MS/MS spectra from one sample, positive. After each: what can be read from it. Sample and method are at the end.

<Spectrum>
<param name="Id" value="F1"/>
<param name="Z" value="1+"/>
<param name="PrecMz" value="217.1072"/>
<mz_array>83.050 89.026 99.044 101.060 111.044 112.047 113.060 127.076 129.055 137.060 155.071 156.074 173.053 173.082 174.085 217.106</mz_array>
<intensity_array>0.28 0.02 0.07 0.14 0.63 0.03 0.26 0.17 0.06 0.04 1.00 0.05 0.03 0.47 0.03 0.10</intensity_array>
<ann>"C5H7O+" "" "C5H7O2+" "C5H9O2+" "C6H7O2+" "" "C6H9O2+" "C7H11O2+" "C6H9O3+" "C8H9O2+" "C8H11O3+" "" "" "C8H13O4+" "" "C10H17O5+ precursor"</ann>
</Spectrum>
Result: Ion formula C10H17O5+; adduct and structure open. (p = 0.99). RT 208 s.

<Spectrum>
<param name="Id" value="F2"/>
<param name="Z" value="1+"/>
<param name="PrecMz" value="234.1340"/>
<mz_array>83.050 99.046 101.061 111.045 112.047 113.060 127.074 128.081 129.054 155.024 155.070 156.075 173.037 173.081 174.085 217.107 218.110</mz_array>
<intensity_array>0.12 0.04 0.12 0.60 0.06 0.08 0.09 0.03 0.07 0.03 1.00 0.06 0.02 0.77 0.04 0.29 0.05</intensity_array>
<ann>"C5H7O+" "" "C5H9O2+" "C6H7O2+" "" "C6H9O2+" "" "" "C6H9O3+" "" "C8H11O3+" "" "" "C8H13O4+" "" "C10H17O5+" ""</ann>
</Spectrum>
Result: Ion formula C10H20NO5+; adduct and structure open. (p = 1.00). RT 209 s.

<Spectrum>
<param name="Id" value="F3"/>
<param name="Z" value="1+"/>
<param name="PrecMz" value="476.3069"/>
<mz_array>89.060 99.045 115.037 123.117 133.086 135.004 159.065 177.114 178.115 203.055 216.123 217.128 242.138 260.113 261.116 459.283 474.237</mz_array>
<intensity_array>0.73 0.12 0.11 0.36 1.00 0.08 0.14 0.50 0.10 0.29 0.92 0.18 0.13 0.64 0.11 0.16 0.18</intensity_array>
<ann>"C4H9O2+" "" "" "C9H15+" "C6H13O3+" "" "C7H11O4+" "" "" "C8H11O6+" "C10H18NO4+" "" "" "C11H18NO6+" "" "C20H43O11+" ""</ann>
</Spectrum>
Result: Ion formula C20H46NO11+; adduct and structure open. Class: Organooxygen compounds. (p = 0.93). RT 216 s.

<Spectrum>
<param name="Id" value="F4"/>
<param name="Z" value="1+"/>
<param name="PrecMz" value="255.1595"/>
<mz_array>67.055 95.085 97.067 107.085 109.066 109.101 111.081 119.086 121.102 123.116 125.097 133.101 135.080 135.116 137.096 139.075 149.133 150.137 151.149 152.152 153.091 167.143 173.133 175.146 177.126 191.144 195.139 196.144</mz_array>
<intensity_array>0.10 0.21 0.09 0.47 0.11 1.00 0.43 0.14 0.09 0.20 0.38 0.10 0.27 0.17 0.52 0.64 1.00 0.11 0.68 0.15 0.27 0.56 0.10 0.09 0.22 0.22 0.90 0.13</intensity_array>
<ann>"" "C7H11+" "" "C8H11+" "" "C8H13+" "C7H11O+" "C9H11+" "C9H13+" "C9H15+" "C8H13O+" "C10H13+" "C9H11O+" "C10H15+" "C9H13O+" "C8H11O2+" "C11H17+" "" "C11H19+" "" "C9H13O2+" "C11H19O+" "C13H17+" "" "" "C13H19O+" "C12H19O2+" ""</ann>
</Spectrum>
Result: Ion formula C14H23O4+; adduct and structure open. (p = 1.00). RT 331 s.

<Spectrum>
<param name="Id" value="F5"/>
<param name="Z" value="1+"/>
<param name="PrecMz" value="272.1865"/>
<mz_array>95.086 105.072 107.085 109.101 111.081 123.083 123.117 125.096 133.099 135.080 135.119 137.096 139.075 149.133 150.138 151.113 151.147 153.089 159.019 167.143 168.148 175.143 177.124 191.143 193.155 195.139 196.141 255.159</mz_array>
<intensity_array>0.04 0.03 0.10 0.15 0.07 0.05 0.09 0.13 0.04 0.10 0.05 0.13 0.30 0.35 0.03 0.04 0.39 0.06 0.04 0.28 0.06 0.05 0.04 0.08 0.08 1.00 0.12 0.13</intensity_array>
<ann>"C7H11+" "" "C8H11+" "C8H13+" "C7H11O+" "" "C9H15+" "C8H13O+" "" "C9H11O+" "" "C9H13O+" "C8H11O2+" "C11H17+" "" "" "" "" "" "C11H19O+" "" "" "" "C13H19O+" "" "C12H19O2+" "" "C14H23O4+"</ann>
</Spectrum>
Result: C14H26NO4+; most likely C14H22O4 as [M+NH4]+. No structure assigned. (p = 0.98). RT 331 s.

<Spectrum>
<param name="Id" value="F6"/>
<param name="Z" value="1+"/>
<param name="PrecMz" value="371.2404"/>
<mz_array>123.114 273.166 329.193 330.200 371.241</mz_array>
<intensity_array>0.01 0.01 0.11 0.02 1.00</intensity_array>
<ann>"" "C12H26NaO5+" "C15H30NaO6+" "" "C18H36NaO6+ precursor"</ann>
</Spectrum>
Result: Ion formula C18H36NaO6+; adduct and structure open. (p = 0.93). RT 341 s.

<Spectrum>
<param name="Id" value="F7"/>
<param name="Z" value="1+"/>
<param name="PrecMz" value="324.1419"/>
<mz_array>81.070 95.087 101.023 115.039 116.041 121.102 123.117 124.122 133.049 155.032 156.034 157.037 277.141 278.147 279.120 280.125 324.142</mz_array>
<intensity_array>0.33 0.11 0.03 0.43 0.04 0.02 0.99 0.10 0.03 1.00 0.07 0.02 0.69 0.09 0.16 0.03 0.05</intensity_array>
<ann>"C6H9+" "" "" "C5H7O3+" "" "" "C9H15+" "" "" "C5H8NaO4+" "" "" "" "" "C13H20NaO5+" "" "C14H23NNaO6+ precursor"</ann>
</Spectrum>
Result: C14H23NNaO6+; most likely C14H23NO6 as [M+Na]+. No structure assigned. Class: Fatty Acyls. (p = 0.97). RT 379 s.

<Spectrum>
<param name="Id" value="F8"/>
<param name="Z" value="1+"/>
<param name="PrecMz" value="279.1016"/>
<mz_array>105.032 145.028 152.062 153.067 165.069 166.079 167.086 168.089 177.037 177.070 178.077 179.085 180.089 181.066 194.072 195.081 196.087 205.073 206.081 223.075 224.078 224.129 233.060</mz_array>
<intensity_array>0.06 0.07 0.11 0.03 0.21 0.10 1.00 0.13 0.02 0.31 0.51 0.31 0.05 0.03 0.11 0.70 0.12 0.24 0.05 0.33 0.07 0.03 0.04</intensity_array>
<ann>"" "C9H5O2+" "C12H8+•" "" "" "C13H10+•" "C13H11+" "" "" "C14H9+" "C14H10+•" "C14H11+" "" "" "C14H10O+•" "C14H11O+" "" "" "" "C15H11O2+" "" "" ""</ann>
</Spectrum>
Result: Ion formula C18H15O3+; adduct and structure open. (p = 1.00). RT 419 s.

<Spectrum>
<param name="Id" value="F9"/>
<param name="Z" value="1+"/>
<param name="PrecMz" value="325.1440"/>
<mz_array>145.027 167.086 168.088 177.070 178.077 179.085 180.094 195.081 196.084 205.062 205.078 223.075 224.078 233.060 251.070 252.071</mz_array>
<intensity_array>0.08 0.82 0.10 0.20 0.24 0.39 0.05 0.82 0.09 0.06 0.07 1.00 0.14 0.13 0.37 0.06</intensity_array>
<ann>"" "C13H11+" "" "C14H9+" "C14H10+•" "C14H11+" "" "C14H11O+" "" "" "" "C15H11O2+" "" "" "C16H11O3+" ""</ann>
</Spectrum>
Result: Ion formula C20H21O4+; adduct and structure open. (p = 0.99). RT 420 s.

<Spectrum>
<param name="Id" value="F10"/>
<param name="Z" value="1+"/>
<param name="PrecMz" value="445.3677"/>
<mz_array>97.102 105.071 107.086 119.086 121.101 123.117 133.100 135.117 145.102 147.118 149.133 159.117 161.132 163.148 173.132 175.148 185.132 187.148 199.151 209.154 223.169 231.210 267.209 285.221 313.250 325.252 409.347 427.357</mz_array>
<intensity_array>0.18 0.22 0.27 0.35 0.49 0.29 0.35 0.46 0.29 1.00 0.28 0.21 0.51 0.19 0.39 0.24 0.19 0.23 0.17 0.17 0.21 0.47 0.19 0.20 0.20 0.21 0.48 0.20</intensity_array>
<ann>"C7H13+" "C8H9+" "C8H11+" "C9H11+" "C9H13+" "C9H15+" "" "C10H15+" "C11H13+" "C11H15+" "C11H17+" "C12H15+" "C12H17+" "C12H19+" "" "C13H19+" "C14H17+" "C14H19+" "" "C13H21O2+" "C14H23O2+" "C17H27+" "" "C20H29O+" "" "" "C29H45O+" "C29H47O2+"</ann>
</Spectrum>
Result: Ion formula C29H49O3+; adduct and structure open. (p = 1.00). RT 493 s.

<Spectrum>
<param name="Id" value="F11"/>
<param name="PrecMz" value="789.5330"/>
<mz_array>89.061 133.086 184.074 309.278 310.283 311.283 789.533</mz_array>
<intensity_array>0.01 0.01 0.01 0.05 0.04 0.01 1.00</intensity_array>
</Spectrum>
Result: Not annotated. RT 535 s.

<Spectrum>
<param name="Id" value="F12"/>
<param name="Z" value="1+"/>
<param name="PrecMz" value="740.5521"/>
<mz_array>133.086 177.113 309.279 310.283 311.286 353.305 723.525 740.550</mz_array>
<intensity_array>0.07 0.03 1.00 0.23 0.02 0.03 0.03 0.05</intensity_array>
<ann>"C6H13O3+" "" "C20H37O2+" "" "" "" "" "C38H78NO12+ precursor"</ann>
</Spectrum>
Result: C38H78NO12+; most likely C38H74O12 as [M+NH4]+. No structure assigned. Class: Fatty Acyls. (p = 0.98). RT 537 s.
Ranked candidates for C38H74O12 [M+NH4]+: CCCCCCCCC=CCCCCCCCC(=O)OCCOCCOCCOCCOCCOCCOCCOCCOCCOCCO (in silico) (0.22); something else (0.78)

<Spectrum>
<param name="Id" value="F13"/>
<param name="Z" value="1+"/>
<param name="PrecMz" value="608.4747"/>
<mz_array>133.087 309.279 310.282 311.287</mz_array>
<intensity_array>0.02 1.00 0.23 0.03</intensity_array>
<ann>"" "C20H37O2+" "" ""</ann>
</Spectrum>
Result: C32H66NO9+; most likely C32H62O9 as [M+NH4]+. No structure assigned. Class: Fatty Acyls. (p = 1.00). RT 541 s.
Ranked candidates for C32H62O9 [M+NH4]+: CCCCCCCCC=CCCCCCCCC(=O)OCCOCCOCCOCCOCCOCCOCCO (in silico) (0.17); something else (0.83)

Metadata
Source given for the study: food metagenome
Instrument: maXis
Study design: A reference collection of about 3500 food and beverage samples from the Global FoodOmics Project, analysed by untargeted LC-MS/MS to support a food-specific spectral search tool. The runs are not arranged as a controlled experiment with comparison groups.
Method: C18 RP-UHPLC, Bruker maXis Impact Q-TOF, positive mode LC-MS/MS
Material: food and beverage
Extract: ethanol
Study: Global Foodomics dataset 3500
Accession: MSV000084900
